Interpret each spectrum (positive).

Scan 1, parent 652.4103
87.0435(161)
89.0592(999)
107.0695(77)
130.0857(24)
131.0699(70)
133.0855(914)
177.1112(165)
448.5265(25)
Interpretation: Assigned ions: 177.1112 C8H17O4+, 133.0855 C6H13O3+, 131.0699 C6H11O3+, 89.0592 C4H9O2+, 87.0435 C4H7O2+. Tentative: HO-PEG14-OH (C28H58O15, [M+NH4]+), C(COCCOCCOCCOCCOCCO)OCCOCCOCCOCCOCCOCCOCCOCCO, or a close isomer. RT = 4.2 min

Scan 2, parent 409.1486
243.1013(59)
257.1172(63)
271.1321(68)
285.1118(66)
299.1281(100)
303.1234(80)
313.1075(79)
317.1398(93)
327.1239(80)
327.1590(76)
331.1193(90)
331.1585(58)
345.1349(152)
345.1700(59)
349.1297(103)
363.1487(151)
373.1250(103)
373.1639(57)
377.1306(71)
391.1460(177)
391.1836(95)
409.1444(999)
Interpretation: Unassigned. RT = 4.6 min

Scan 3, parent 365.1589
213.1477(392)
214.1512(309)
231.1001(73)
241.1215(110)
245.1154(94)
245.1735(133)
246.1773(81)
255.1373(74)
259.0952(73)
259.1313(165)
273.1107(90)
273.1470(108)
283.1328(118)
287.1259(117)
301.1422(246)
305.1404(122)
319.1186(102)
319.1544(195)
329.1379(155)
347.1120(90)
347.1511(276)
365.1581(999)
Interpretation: Fragment formulas: 301.1422 C18H21O4+, 259.1313 C16H19O3+, 213.1477 C12H21O3+. Likely formula C19H24O7 ([M+H]+, ion C19H25O7+). (p = 0.94). RT = 4.8 min

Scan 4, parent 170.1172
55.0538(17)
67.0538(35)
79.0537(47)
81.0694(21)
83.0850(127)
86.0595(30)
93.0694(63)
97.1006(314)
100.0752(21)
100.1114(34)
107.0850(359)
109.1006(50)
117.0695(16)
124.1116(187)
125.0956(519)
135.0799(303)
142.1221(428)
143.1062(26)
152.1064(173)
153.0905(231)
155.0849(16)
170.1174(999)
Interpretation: Fragments: 142.1221 C8H16NO+, 125.0956 C8H13O+, 107.0850 C8H11+. The ion is C9H16NO2+. (p = 1.00). RT = 4.9 min

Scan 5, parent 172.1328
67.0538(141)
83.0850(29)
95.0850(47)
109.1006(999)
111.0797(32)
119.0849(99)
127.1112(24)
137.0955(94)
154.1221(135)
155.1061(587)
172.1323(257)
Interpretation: Peaks explained: 155.1061 C9H15O2+, 109.1006 C8H13+, 67.0538 C5H7+. The ion is C9H18NO2+. (p = 1.00). RT = 5.2 min

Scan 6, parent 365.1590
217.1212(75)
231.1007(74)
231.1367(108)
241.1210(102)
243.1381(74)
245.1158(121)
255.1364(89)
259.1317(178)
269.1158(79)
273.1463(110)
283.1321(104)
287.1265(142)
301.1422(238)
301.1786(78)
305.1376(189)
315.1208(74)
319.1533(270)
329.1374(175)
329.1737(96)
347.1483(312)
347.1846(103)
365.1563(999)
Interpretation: Assigned ions: 347.1483 C19H23O6+, 329.1374 C19H21O5+, 319.1533 C18H23O5+, 305.1376 C17H21O5+, 301.1422 C18H21O4+, 259.1317 C16H19O3+. Likely formula C19H24O7 ([M+H]+, ion C19H25O7+). (p = 0.95). RT = 5.7 min

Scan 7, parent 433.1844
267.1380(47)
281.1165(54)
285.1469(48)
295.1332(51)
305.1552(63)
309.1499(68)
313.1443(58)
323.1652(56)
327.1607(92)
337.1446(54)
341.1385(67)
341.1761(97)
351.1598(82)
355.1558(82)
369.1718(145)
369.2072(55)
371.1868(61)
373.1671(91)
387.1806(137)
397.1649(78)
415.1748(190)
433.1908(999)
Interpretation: Unassigned. RT = 5.7 min

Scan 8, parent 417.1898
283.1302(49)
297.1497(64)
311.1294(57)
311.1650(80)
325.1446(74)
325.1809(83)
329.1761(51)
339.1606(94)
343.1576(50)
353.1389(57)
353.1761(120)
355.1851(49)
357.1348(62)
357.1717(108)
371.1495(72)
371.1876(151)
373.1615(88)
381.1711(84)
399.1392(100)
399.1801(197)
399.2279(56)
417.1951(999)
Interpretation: Unassigned. RT = 6.1 min

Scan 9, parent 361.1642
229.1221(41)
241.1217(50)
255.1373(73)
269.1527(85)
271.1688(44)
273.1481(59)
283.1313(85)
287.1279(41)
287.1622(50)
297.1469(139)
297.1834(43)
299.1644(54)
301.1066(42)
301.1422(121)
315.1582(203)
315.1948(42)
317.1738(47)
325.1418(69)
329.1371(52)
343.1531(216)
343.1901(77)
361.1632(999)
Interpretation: Main product ions: 343.1531 C20H23O5+, 315.1582 C19H23O4+, 297.1469 C19H21O3+. The ion is C20H25O6+. (p = 0.99). RT = 6.2 min

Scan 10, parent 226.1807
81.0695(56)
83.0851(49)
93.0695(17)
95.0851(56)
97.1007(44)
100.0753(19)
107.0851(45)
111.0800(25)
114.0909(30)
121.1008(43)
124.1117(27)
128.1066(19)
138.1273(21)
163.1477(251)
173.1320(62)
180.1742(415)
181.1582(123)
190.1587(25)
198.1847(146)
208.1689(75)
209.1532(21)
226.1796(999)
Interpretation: Assigned ions: 198.1847 C12H24NO+, 181.1582 C12H21O+, 180.1742 C12H22N+, 163.1477 C12H19+. The ion is C13H24NO2+. (p = 1.00). RT = 6.5 min

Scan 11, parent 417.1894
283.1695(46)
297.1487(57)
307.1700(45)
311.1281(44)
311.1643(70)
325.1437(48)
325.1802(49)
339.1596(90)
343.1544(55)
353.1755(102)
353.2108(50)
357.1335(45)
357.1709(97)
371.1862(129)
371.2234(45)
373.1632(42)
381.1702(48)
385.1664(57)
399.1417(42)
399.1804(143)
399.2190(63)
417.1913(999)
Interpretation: No confident match or formula. RT = 6.5 min

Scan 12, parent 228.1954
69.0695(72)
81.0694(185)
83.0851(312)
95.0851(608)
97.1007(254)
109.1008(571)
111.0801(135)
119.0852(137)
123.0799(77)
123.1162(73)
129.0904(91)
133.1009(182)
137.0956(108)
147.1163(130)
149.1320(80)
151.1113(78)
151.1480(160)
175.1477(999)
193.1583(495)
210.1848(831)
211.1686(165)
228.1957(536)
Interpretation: Main product ions: 210.1848 C13H24NO+, 175.1477 C13H19+, 95.0851 C7H11+. The ion is C13H26NO2+. (p = 1.00). RT = 7.3 min

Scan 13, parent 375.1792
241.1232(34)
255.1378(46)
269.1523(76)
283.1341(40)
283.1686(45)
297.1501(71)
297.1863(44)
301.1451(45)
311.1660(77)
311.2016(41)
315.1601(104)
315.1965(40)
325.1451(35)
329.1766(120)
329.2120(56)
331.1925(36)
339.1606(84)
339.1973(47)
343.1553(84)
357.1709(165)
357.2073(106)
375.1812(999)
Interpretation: Unassigned. RT = 7.4 min

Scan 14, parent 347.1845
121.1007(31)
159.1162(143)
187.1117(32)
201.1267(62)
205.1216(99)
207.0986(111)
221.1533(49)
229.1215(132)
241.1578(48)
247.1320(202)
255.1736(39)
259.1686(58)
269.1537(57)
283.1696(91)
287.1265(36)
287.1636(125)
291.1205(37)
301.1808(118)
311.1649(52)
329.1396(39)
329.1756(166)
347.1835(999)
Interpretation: Assigned ions: 247.1320 C15H19O3+, 229.1215 C15H17O2+, 159.1162 C12H15+. The ion is C20H27O5+. (p = 0.99). RT = 7.6 min

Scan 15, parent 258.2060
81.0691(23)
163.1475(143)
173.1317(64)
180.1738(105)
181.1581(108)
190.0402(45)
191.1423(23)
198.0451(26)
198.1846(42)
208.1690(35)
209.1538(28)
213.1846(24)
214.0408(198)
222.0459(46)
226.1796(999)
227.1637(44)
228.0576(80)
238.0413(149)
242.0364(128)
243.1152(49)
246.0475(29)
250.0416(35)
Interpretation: Main product ions: 226.1796 C13H24NO2+, 181.1581 C12H21O+, 163.1475 C12H19+. Likely formula C14H27NO3 ([M+H]+, ion C14H28NO3+). Class: Fatty Acyls. (p = 0.96). RT = 8.1 min.
Candidates for C14H27NO3 [M+H]+, with the chance of each: COC(=O)CCCCCCCCCCCC(N)=O (in silico): 0.08 | 14-amino-14-oxotetradecanoic acid, NC(=O)CCCCCCCCCCCCC(=O)O (in silico): 0.03 | other: 0.89

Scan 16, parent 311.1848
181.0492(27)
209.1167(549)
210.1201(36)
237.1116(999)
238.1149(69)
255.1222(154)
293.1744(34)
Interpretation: Peaks explained: 255.1222 C13H19O5+, 237.1116 C13H17O4+, 209.1167 C12H17O3+. Likely formula C17H26O5 ([M+H]+, ion C17H27O5+). (p = 0.82). RT = 8.2 min

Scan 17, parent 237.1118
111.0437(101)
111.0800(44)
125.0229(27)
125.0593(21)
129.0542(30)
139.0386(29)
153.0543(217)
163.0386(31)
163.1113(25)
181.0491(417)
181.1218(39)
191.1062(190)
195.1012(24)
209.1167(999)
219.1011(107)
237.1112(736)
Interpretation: Main product ions: 219.1011 C13H15O3+, 209.1167 C12H17O3+, 191.1062 C12H15O2+, 181.0491 C9H9O4+, 153.0543 C8H9O3+, 111.0437 C6H7O2+. The ion is C13H17O4+. (p = 1.00). RT = 8.2 min

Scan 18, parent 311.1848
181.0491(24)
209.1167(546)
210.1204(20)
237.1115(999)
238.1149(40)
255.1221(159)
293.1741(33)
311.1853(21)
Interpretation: Assigned ions: 255.1221 C13H19O5+, 237.1115 C13H17O4+, 209.1167 C12H17O3+. Likely formula C17H26O5 ([M+H]+, ion C17H27O5+). (p = 0.83). RT = 8.2 min

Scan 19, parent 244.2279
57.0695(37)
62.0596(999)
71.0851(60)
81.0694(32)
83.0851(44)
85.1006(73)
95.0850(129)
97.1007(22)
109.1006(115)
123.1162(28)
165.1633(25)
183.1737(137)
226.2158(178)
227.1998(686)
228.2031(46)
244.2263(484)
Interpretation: Fragments: 227.1998 C14H27O2+, 226.2158 C14H28NO+, 183.1737 C12H23O+, 109.1006 C8H13+, 95.0850 C7H11+, 62.0596 C2H8NO+. NAE 12:0, C14H29NO2, [M+H]+; N-acylethanolamine by its class-specific fragments. RT = 8.8 min

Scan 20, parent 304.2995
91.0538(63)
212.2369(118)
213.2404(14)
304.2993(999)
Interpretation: [M]+ of C21H38N: Benzododecinium, CCCCCCCCCCCC[N+](C)(C)Cc1ccccc1, or an isomer much like it. Class: Benzene and substituted derivatives. (p = 0.96). RT = 8.8 min.
Candidates for C21H38N [M]+, with the chance of each: Benzododecinium, CCCCCCCCCCCC[N+](C)(C)Cc1ccccc1: 0.96 | other: 0.04

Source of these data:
Source given for the study: environmental samples
Instrument: Q Exactive
Sample: setting: California Current Ecosystem, deep water (>500 m); material: deep seawater dissolved organic matter
Project: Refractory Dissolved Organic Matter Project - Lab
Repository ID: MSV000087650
